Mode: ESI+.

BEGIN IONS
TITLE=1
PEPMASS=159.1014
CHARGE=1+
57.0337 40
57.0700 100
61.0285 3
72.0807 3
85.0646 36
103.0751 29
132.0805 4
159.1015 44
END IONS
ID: The ion is C8H15O3+. (p = 0.99). Observed at 139 s.
Assigned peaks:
- 159.1015 C8H15O3+ precursor
- 103.0751 C5H11O2+
- 85.0646 C5H9O+
- 57.0700 C4H9+
- 57.0337 C3H5O+
Ranked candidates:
- 3-oxopropyl 3-methylbutanoate, CC(C)CC(=O)OCCC=O as [M+H]+ (18%)
- 3-(3-methylbutyryl)-glycerol, CC(C)CC(=O)OCC(O)CO as [M+H-H2O]+ (7%)
- pentanoic acid 2,3-dihydroxy-propyl ester, CCCCC(=O)OCC(O)CO as [M+H-H2O]+ (5%)
- none of these (70%)

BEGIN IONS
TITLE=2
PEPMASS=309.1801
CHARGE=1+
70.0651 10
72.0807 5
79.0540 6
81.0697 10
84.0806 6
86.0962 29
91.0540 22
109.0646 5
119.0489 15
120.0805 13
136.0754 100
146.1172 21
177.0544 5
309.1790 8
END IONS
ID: Likely formula C16H24N2O4 ([M+H]+, ion C16H25N2O4+). Class: Carboxylic acids and derivatives. (p = 0.94). Observed at 141 s.
Assigned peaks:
- 309.1790 C16H25N2O4+ precursor
- 177.0544 C10H9O3+
- 146.1172 C7H16NO2+
- 136.0754 C8H10NO+
- 120.0805 C8H10N+
- 119.0489 C8H7O+
- 109.0646 C7H9O+
- 91.0540 C7H7+
- 86.0962 C5H12N+
- 84.0806 C5H10N+
- 81.0697 C6H9+
- 79.0540 C6H7+
- 72.0807 C4H10N+
- 70.0651 C4H8N+
Ranked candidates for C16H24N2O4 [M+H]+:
- COC(=O)C(CC(C)C)NC(=O)C(N)Cc1ccc(O)cc1 (in silico) (21%)
- none of these (79%)

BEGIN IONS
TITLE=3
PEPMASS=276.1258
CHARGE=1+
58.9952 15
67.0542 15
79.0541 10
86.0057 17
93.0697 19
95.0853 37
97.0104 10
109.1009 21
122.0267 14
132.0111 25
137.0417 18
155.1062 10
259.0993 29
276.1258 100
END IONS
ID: Likely formula C12H21NO4S ([M+H]+, ion C12H22NO4S+). Class: Carboxylic acids and derivatives. (p = 0.95). Observed at 142 s.
Assigned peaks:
- 276.1258 C12H22NO4S+ precursor
- 259.0993 C12H19O4S+
- 155.1062 C9H15O2+
- 137.0417 C8H9S+
- 132.0111 C4H6NO2S+
- 122.0267 C3H8NO2S+
- 109.1009 C8H13+
- 97.0104 C5H5S+
- 95.0853 C7H11+
- 93.0697 C7H9+
- 86.0057 C3H4NS+
- 79.0541 C6H7+
- 67.0542 C5H7+
- 58.9952 C2H3S+
Ranked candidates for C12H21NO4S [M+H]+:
- COC(=O)CCCCCCC1NC(C(=O)O)CS1 (in silico) (16%)
- none of these (84%)

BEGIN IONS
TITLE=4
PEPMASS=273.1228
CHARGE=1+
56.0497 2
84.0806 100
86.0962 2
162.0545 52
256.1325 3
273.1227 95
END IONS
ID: Ion formula probably C15H17N2O3+. (p = 0.64). Observed at 143 s.
Assigned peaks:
- 273.1227 C15H17N2O3+ precursor
- 162.0545 C9H8NO2+
- 84.0806 C5H10N+
Ranked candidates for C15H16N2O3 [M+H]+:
- N-(2-oxochromen-6-yl)piperidine-2-carboxamide, O=C(Nc1ccc2oc(=O)ccc2c1)C1CCCCN1 (7%)
- 1-oxo-2-[(3S)-2-oxoazepan-3-yl]-3H-isoindole-4-carbaldehyde, O=Cc1cccc2c1CN(C1CCCCNC1=O)C2=O (4%)
- 4-methyl-2-[(3S)-2-oxoazepan-3-yl]isoindole-1,3-dione, Cc1cccc2c1C(=O)N(C1CCCCNC1=O)C2=O (3%)
- none of these (86%)

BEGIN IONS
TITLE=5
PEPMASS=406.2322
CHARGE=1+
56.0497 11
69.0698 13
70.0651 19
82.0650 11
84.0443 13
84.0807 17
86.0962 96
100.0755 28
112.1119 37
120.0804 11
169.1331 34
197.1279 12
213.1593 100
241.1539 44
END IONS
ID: Likely formula C21H31N3O5 ([M+H]+, ion C21H32N3O5+). (p = 0.97). Observed at 148 s.
Assigned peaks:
- 241.1539 C12H21N2O3+
- 213.1593 C11H21N2O2+
- 197.1279 C10H17N2O2+
- 169.1331 C9H17N2O+
- 120.0804 C8H10N+
- 112.1119 C7H14N+
- 100.0755 C5H10NO+
- 86.0962 C5H12N+
- 84.0807 C5H10N+
- 84.0443 C4H6NO+
- 82.0650 C5H8N+
- 70.0651 C4H8N+
- 69.0698 C5H9+
- 56.0497 C3H6N+

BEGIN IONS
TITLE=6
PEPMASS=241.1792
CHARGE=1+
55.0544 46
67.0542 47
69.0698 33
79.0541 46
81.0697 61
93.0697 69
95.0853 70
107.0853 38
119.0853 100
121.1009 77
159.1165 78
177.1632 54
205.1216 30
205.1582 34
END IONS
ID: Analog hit: FA 18:2;O3 | [M+H-H2O]+ | delta -70.0419 | -C4H6O. Ion formula C14H25O3+. The scaffold is a hypothesis. Observed at 148 s.
Assigned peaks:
- 205.1582 C14H21O+
- 159.1165 C12H15+
- 121.1009 C9H13+
- 119.0853 C9H11+
- 107.0853 C8H11+
- 95.0853 C7H11+
- 93.0697 C7H9+
- 81.0697 C6H9+
- 79.0541 C6H7+
- 69.0698 C5H9+
- 67.0542 C5H7+
- 55.0544 C4H7+

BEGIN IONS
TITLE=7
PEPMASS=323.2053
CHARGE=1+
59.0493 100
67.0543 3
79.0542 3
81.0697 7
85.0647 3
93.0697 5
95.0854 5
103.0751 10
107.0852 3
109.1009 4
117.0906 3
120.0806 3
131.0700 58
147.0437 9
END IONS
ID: Likely formula C15H30O7 ([M+H]+, ion C15H31O7+). Class: Organooxygen compounds. (p = 0.94). Observed at 148 s.
Assigned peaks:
- 147.0437 C9H7O2+
- 131.0700 C6H11O3+
- 103.0751 C5H11O2+
- 95.0854 C7H11+
- 93.0697 C7H9+
- 81.0697 C6H9+
- 59.0493 C3H7O+

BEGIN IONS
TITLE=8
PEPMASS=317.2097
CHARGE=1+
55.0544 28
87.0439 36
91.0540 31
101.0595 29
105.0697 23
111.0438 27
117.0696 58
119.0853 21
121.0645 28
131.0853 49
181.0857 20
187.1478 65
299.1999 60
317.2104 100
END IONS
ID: The ion is C20H29O3+. (p = 1.00). Observed at 152 s.
Assigned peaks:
- 317.2104 C20H29O3+ precursor
- 299.1999 C20H27O2+
- 187.1478 C14H19+
- 181.0857 C10H13O3+
- 131.0853 C10H11+
- 121.0645 C8H9O+
- 119.0853 C9H11+
- 117.0696 C9H9+
- 111.0438 C6H7O2+
- 105.0697 C8H9+
- 101.0595 C5H9O2+
- 91.0540 C7H7+
- 87.0439 C4H7O2+
- 55.0544 C4H7+

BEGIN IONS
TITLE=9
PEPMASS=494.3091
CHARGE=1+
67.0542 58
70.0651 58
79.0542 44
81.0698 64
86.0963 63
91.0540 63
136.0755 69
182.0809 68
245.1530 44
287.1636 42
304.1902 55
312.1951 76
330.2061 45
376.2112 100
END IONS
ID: The ion is C27H44NO7+. Class: Carboxylic acids and derivatives. (p = 0.91). Observed at 153 s.
Assigned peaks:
- 376.2112 C21H30NO5+
- 330.2061 C20H28NO3+
- 304.1902 C18H26NO3+
- 287.1636 C18H23O3+
- 245.1530 C16H21O2+
- 182.0809 C9H12NO3+
- 136.0755 C8H10NO+
- 91.0540 C7H7+
- 86.0963 C5H12N+
- 81.0698 C6H9+
- 79.0542 C6H7+
- 70.0651 C4H8N+
- 67.0542 C5H7+

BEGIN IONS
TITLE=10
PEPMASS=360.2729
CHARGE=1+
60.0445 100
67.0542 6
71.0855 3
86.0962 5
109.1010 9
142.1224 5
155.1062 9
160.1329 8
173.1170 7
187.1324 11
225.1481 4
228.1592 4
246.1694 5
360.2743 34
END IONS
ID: Likely formula C19H37NO5 ([M+H]+, ion C19H38NO5+). (p = 0.79). Observed at 154 s.
Assigned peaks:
- 360.2743 C19H38NO5+ precursor
- 246.1694 C12H24NO4+
- 187.1324 C10H19O3+
- 173.1170 C9H17O3+
- 160.1329 C8H18NO2+
- 155.1062 C9H15O2+
- 142.1224 C8H16NO+
- 109.1010 C8H13+
- 86.0962 C5H12N+
- 67.0542 C5H7+
- 60.0445 C2H6NO+

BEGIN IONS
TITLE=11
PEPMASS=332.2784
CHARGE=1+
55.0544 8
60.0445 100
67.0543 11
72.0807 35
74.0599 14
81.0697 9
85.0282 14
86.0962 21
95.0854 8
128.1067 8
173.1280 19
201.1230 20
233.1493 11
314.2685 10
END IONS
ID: Likely formula C18H37NO4 ([M+H]+, ion C18H38NO4+). (p = 0.88). Observed at 155 s.
Assigned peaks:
- 314.2685 C18H36NO3+
- 128.1067 C7H14NO+
- 95.0854 C7H11+
- 86.0962 C5H12N+
- 85.0282 C4H5O2+
- 81.0697 C6H9+
- 74.0599 C3H8NO+
- 72.0807 C4H10N+
- 67.0543 C5H7+
- 60.0445 C2H6NO+
- 55.0544 C4H7+

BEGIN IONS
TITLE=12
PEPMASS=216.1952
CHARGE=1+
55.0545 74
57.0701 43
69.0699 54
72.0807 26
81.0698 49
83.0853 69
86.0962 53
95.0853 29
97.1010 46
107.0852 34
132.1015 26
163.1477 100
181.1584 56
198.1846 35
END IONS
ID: Level 3: related to the [M+H]+ ion of 12-Hydroxy lauric acid, O=C(O)CCCCCCCCCCCO, with +HN -O (-0.9840 Da). So [M+H]+ of C12H25NO2. Suggests O replaced by NH (such as acid to amide). The formula is firmer than the structure. Observed at 155 s.
Assigned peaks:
- 198.1846 C12H24NO+
- 181.1584 C12H21O+
- 163.1477 C12H19+
- 107.0852 C8H11+
- 97.1010 C7H13+
- 95.0853 C7H11+
- 83.0853 C6H11+
- 81.0698 C6H9+
- 72.0807 C4H10N+
- 69.0699 C5H9+
- 57.0701 C4H9+
- 55.0545 C4H7+

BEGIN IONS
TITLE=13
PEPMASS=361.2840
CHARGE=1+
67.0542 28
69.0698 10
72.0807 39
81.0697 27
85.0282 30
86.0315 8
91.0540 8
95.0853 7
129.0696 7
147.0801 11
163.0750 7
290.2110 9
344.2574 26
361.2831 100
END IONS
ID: Ion formula probably C22H37N2O2+. (p = 0.52). Observed at 158 s.
Assigned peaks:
- 361.2831 C22H37N2O2+ precursor
- 344.2574 C22H34NO2+
- 290.2110 C18H28NO2+
- 163.0750 C10H11O2+
- 147.0801 C10H11O+
- 129.0696 C10H9+
- 95.0853 C7H11+
- 91.0540 C7H7+
- 85.0282 C4H5O2+
- 81.0697 C6H9+
- 72.0807 C4H10N+
- 69.0698 C5H9+
- 67.0542 C5H7+

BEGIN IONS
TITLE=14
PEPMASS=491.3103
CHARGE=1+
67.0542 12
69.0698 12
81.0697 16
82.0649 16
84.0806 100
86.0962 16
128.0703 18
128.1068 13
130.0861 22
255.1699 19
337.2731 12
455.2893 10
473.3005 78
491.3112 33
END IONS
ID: The ion is C27H43N2O6+. (p = 0.97). Observed at 159 s.
Assigned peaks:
- 491.3112 C27H43N2O6+ precursor
- 473.3005 C27H41N2O5+
- 455.2893 C27H39N2O4+
- 337.2731 C21H37O3+
- 255.1699 C13H23N2O3+
- 130.0861 C6H12NO2+
- 128.1068 C7H14NO+
- 128.0703 C6H10NO2+
- 86.0962 C5H12N+
- 84.0806 C5H10N+
- 82.0649 C5H8N+
- 81.0697 C6H9+
- 69.0698 C5H9+
- 67.0542 C5H7+

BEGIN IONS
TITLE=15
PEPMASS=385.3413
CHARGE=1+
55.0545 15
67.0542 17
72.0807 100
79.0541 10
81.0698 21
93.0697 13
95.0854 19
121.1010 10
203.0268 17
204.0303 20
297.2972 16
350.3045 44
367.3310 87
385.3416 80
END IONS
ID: Likely formula C22H44N2O3 ([M+H]+, ion C22H45N2O3+). Class: Fatty Acyls. (p = 0.96). Observed at 160 s.
Assigned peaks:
- 385.3416 C22H45N2O3+ precursor
- 367.3310 C22H43N2O2+
- 350.3045 C22H40NO2+
- 121.1010 C9H13+
- 95.0854 C7H11+
- 93.0697 C7H9+
- 81.0698 C6H9+
- 79.0541 C6H7+
- 72.0807 C4H10N+
- 67.0542 C5H7+
- 55.0545 C4H7+

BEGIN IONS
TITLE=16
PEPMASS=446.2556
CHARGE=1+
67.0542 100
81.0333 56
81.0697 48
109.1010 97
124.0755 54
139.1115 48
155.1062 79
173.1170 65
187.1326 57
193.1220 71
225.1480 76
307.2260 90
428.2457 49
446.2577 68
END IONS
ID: Ion formula probably C22H40NO6S+. (p = 0.88). Observed at 161 s.
Assigned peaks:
- 446.2577 C22H40NO6S+ precursor
- 428.2457 C22H38NO5S+
- 307.2260 C19H31O3+
- 225.1480 C13H21O3+
- 193.1220 C12H17O2+
- 187.1326 C10H19O3+
- 173.1170 C9H17O3+
- 155.1062 C9H15O2+
- 139.1115 C9H15O+
- 124.0755 C7H10NO+
- 109.1010 C8H13+
- 81.0697 C6H9+
- 81.0333 C5H5O+
- 67.0542 C5H7+

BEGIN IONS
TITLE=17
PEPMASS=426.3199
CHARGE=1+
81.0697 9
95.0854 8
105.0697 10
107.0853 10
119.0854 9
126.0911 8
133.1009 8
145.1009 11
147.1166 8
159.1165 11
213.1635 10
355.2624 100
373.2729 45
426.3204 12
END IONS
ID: The ion is C24H44NO5+. Class: Steroids and steroid derivatives. (p = 1.00). Observed at 162 s.
Assigned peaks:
- 426.3204 C24H44NO5+ precursor
- 373.2729 C24H37O3+
- 355.2624 C24H35O2+
- 213.1635 C16H21+
- 159.1165 C12H15+
- 147.1166 C11H15+
- 145.1009 C11H13+
- 133.1009 C10H13+
- 119.0854 C9H11+
- 107.0853 C8H11+
- 105.0697 C8H9+
- 95.0854 C7H11+
- 81.0697 C6H9+

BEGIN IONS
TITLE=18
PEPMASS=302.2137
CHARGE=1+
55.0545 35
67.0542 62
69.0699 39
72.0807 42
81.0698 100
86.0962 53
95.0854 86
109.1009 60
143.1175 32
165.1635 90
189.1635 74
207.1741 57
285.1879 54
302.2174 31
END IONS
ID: Ion formula probably C16H32NO2S+. (p = 0.81). Observed at 163 s.
Assigned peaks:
- 302.2174 C16H32NO2S+ precursor
- 285.1879 C16H29O2S+
- 207.1741 C14H23O+
- 189.1635 C14H21+
- 165.1635 C12H21+
- 109.1009 C8H13+
- 95.0854 C7H11+
- 86.0962 C5H12N+
- 81.0698 C6H9+
- 72.0807 C4H10N+
- 69.0699 C5H9+
- 67.0542 C5H7+
- 55.0545 C4H7+

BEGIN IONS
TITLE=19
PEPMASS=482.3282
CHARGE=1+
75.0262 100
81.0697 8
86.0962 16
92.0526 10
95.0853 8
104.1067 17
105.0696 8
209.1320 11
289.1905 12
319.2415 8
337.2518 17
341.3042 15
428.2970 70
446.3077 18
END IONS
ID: Likely formula C27H47NO4S ([M+H]+, ion C27H48NO4S+). Class: Steroids and steroid derivatives. (p = 0.96). Observed at 164 s.
Assigned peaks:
- 446.3077 C27H44NO2S+
- 428.2970 C27H42NOS+
- 341.3042 C21H41O3+
- 337.2518 C24H33O+
- 319.2415 C24H31+
- 209.1320 C16H17+
- 105.0696 C8H9+
- 104.1067 C5H14NO+
- 95.0853 C7H11+
- 92.0526 C3H10NS+
- 86.0962 C5H12N+
- 81.0697 C6H9+
- 75.0262 C3H7S+
Ranked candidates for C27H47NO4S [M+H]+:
- CSCCNC(=O)CCC(C)C1CCC2C3C(O)CC4CC(O)CCC4(C)C3CC(O)C12C (45%)
- CSCCNC(=O)CCC(C)C1CCC2C3C(O)C(O)C4CC(O)CCC4(C)C3CCC12C (14%)
- CSCCNC(=O)CCC(C)C1C(O)CC2C3C(O)CC4CC(O)CCC4(C)C3CCC21C (in silico) (3%)
- none of these (38%)

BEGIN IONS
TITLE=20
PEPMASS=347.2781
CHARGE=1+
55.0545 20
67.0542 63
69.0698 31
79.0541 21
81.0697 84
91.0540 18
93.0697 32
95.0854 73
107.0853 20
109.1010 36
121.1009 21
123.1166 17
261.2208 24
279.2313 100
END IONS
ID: Likely formula C19H38O5 ([M+H]+, ion C19H39O5+). Class: Fatty Acyls. (p = 0.98). Observed at 166 s.
Assigned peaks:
- 279.2313 C18H31O2+
- 261.2208 C18H29O+
- 123.1166 C9H15+
- 121.1009 C9H13+
- 109.1010 C8H13+
- 107.0853 C8H11+
- 95.0854 C7H11+
- 93.0697 C7H9+
- 91.0540 C7H7+
- 81.0697 C6H9+
- 79.0541 C6H7+
- 69.0698 C5H9+
- 67.0542 C5H7+
- 55.0545 C4H7+
Ranked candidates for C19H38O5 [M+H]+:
- methyl (9S,12S,13S)-9,12,13-trihydroxyoctadecanoate, CCCCCC(O)C(O)CCC(O)CCCCCCCC(=O)OC (30%)
- methyl 9,10,13-trihydroxyoctadecanoate, CCCCCC(O)CCC(O)C(O)CCCCCCCC(=O)OC (5%)
- methyl 9,10,12-trihydroxyoctadecanoate, CCCCCCC(O)CC(O)C(O)CCCCCCCC(=O)OC (3%)
- CCCCCC(O)C(O)CC(O)CCCCCCCCC(=O)OC (in silico) (3%)
- none of these (59%)

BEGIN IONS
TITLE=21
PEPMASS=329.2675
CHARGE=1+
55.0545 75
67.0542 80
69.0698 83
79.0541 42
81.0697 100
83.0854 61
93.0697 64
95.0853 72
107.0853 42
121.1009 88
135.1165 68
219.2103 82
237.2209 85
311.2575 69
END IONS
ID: [M+H]+ of MG 16:1, C19H36O4. (p = 0.98). Observed at 186 s.
Assigned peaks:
- 311.2575 C19H35O3+
- 237.2209 C16H29O+
- 219.2103 C16H27+
- 135.1165 C10H15+
- 121.1009 C9H13+
- 107.0853 C8H11+
- 95.0853 C7H11+
- 93.0697 C7H9+
- 83.0854 C6H11+
- 81.0697 C6H9+
- 79.0541 C6H7+
- 69.0698 C5H9+
- 67.0542 C5H7+
- 55.0545 C4H7+

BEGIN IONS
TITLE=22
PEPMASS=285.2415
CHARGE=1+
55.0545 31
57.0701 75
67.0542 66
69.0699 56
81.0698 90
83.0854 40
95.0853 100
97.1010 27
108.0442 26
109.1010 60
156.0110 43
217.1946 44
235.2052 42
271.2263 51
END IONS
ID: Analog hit: Nephrosteranic acid | CCCCCCCCCCCC1OC(=O)C(C)C1C(=O)O | [M+H]+ | delta -13.9793 | +H2 -O. Formula C17H32O3, [M+H]+. Treat the relationship as a lead only. Observed at 191 s.
Assigned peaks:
- 235.2052 C16H27O+
- 217.1946 C16H25+
- 109.1010 C8H13+
- 97.1010 C7H13+
- 95.0853 C7H11+
- 83.0854 C6H11+
- 81.0698 C6H9+
- 69.0699 C5H9+
- 67.0542 C5H7+
- 57.0701 C4H9+
- 55.0545 C4H7+

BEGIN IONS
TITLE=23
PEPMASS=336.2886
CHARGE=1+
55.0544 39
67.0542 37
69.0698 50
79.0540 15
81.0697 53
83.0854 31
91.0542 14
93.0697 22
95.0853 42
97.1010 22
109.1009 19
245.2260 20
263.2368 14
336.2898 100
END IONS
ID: The ion is C21H38NO2+. (p = 0.96). Observed at 208 s.
Assigned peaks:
- 336.2898 C21H38NO2+ precursor
- 263.2368 C18H31O+
- 245.2260 C18H29+
- 109.1009 C8H13+
- 97.1010 C7H13+
- 95.0853 C7H11+
- 93.0697 C7H9+
- 91.0542 C7H7+
- 83.0854 C6H11+
- 81.0697 C6H9+
- 79.0540 C6H7+
- 69.0698 C5H9+
- 67.0542 C5H7+
- 55.0544 C4H7+

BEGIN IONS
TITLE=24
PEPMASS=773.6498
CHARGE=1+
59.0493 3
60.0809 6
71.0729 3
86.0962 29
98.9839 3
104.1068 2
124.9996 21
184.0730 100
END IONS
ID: [M+H]+ of SM 39:1;O2, C44H89N2O6P (rule-based lipid annotation). Sum composition; the individual chains are not resolved. Observed at 221 s.
Assigned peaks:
- 184.0730 C5H15NO4P+
- 124.9996 C2H6O4P+
- 86.0962 C5H12N+
- 60.0809 C3H10N+

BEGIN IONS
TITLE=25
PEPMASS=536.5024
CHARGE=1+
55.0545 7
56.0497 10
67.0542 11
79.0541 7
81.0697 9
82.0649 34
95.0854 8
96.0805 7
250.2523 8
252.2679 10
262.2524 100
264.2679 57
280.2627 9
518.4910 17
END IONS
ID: [M+H]+ of Cer 34:2;O2, C34H65NO3 (rule-based lipid annotation). Observed at 228 s.
Assigned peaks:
- 518.4910 C34H64NO2+
- 280.2627 C18H34NO+
- 264.2679 C18H34N+
- 262.2524 C18H32N+
- 252.2679 C17H34N+
- 250.2523 C17H32N+
- 96.0805 C6H10N+
- 95.0854 C7H11+
- 82.0649 C5H8N+
- 81.0697 C6H9+
- 79.0541 C6H7+
- 67.0542 C5H7+
- 56.0497 C3H6N+
- 55.0545 C4H7+

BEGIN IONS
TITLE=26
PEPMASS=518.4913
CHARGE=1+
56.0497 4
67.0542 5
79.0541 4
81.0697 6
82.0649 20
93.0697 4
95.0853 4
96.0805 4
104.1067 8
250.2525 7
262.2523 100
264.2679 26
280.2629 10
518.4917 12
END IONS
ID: The ion is C34H64NO2+. Class: Sphingolipids. (p = 1.00). Observed at 231 s.
Assigned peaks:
- 518.4917 C34H64NO2+ precursor
- 280.2629 C18H34NO+
- 264.2679 C18H34N+
- 262.2523 C18H32N+
- 250.2525 C17H32N+
- 104.1067 C5H14NO+
- 96.0805 C6H10N+
- 95.0853 C7H11+
- 93.0697 C7H9+
- 82.0649 C5H8N+
- 81.0697 C6H9+
- 79.0541 C6H7+
- 67.0542 C5H7+

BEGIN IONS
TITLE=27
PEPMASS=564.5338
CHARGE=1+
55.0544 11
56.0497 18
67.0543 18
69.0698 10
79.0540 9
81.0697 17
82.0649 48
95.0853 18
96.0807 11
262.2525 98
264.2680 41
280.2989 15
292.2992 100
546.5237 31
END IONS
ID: ceramide; Cer 36:2;O2; C36H69NO3; [M+H]+. Observed at 243 s.
Assigned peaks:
- 546.5237 C36H68NO2+
- 292.2992 C20H38N+
- 280.2989 C19H38N+
- 264.2680 C18H34N+
- 262.2525 C18H32N+
- 96.0807 C6H10N+
- 95.0853 C7H11+
- 82.0649 C5H8N+
- 81.0697 C6H9+
- 79.0540 C6H7+
- 69.0698 C5H9+
- 67.0543 C5H7+
- 56.0497 C3H6N+
- 55.0544 C4H7+

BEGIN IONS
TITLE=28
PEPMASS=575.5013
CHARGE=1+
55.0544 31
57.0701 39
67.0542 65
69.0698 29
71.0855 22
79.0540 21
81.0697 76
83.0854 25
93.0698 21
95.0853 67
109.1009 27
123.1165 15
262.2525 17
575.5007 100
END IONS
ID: Likely formula C37H68O5 ([M+H-H2O]+, ion C37H67O4+). Class: Glycerolipids. (p = 0.93). Observed at 261 s.
Assigned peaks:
- 575.5007 C37H67O4+ precursor
- 123.1165 C9H15+
- 109.1009 C8H13+
- 95.0853 C7H11+
- 93.0698 C7H9+
- 83.0854 C6H11+
- 81.0697 C6H9+
- 79.0540 C6H7+
- 71.0855 C5H11+
- 69.0698 C5H9+
- 67.0542 C5H7+
- 57.0701 C4H9+
- 55.0544 C4H7+

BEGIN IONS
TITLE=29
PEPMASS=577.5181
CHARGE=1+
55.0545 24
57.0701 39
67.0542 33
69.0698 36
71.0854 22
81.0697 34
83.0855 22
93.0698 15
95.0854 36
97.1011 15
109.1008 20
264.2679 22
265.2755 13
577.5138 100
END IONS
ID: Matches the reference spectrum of DG 34:1: C37H70O5, ion [M+H-H2O]+. Class: diacylglycerol. Observed at 276 s.
Assigned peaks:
- 577.5138 C37H69O4+ precursor
- 109.1008 C8H13+
- 97.1011 C7H13+
- 95.0854 C7H11+
- 93.0698 C7H9+
- 83.0855 C6H11+
- 81.0697 C6H9+
- 71.0854 C5H11+
- 69.0698 C5H9+
- 67.0542 C5H7+
- 57.0701 C4H9+
- 55.0545 C4H7+

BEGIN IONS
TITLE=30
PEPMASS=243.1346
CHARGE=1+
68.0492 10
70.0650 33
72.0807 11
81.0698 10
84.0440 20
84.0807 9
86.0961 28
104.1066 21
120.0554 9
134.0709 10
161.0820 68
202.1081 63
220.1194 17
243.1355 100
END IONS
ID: The ion is C12H15N6+. This ion alone may not settle the call. (p = 0.97). Observed at 300 s.
Assigned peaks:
- 243.1355 C12H15N6+ precursor
- 202.1081 C10H12N5+
- 161.0820 C8H9N4+
- 134.0709 C7H8N3+
- 120.0554 C6H6N3+
- 84.0807 C5H10N+
- 81.0698 C6H9+
- 72.0807 C4H10N+
- 70.0650 C4H8N+
- 68.0492 C4H6N+

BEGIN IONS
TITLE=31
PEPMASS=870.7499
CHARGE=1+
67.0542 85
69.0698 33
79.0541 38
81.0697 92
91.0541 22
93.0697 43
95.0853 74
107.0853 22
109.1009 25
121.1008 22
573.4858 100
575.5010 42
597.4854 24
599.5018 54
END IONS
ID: Lipid: TG 52:5 (C55H96O6, [M+NH4]+). Sum composition; the individual chains are not resolved. Observed at 308 s.
Assigned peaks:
- 599.5018 C39H67O4+
- 597.4854 C39H65O4+
- 575.5010 C37H67O4+
- 573.4858 C37H65O4+
- 121.1008 C9H13+
- 109.1009 C8H13+
- 107.0853 C8H11+
- 95.0853 C7H11+
- 93.0697 C7H9+
- 91.0541 C7H7+
- 81.0697 C6H9+
- 79.0541 C6H7+
- 69.0698 C5H9+
- 67.0542 C5H7+

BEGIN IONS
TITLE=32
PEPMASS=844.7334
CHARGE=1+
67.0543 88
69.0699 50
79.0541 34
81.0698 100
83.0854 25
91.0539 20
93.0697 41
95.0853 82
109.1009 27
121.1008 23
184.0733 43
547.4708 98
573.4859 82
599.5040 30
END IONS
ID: The ion is best explained as C53H98NO6+. Observed at 315 s.
Assigned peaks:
- 599.5040 C39H67O4+
- 573.4859 C37H65O4+
- 547.4708 C35H63O4+
- 184.0733 C9H12O4+•
- 121.1008 C9H13+
- 109.1009 C8H13+
- 95.0853 C7H11+
- 93.0697 C7H9+
- 91.0539 C7H7+
- 83.0854 C6H11+
- 81.0698 C6H9+
- 79.0541 C6H7+
- 69.0699 C5H9+
- 67.0543 C5H7+

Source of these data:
Species: Mus musculus
Instrument: Q Exactive
Study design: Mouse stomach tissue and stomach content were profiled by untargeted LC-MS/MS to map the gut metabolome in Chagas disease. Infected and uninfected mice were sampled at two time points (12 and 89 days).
This injection: time: 89 days; health: Chagas disease (infected); method: C8 reverse phase, positive ESI, Q Exactive Plus, ddMS2; stomach position: middle; material: stomach tissue
Data set: Mice GIMap Stomach Positive
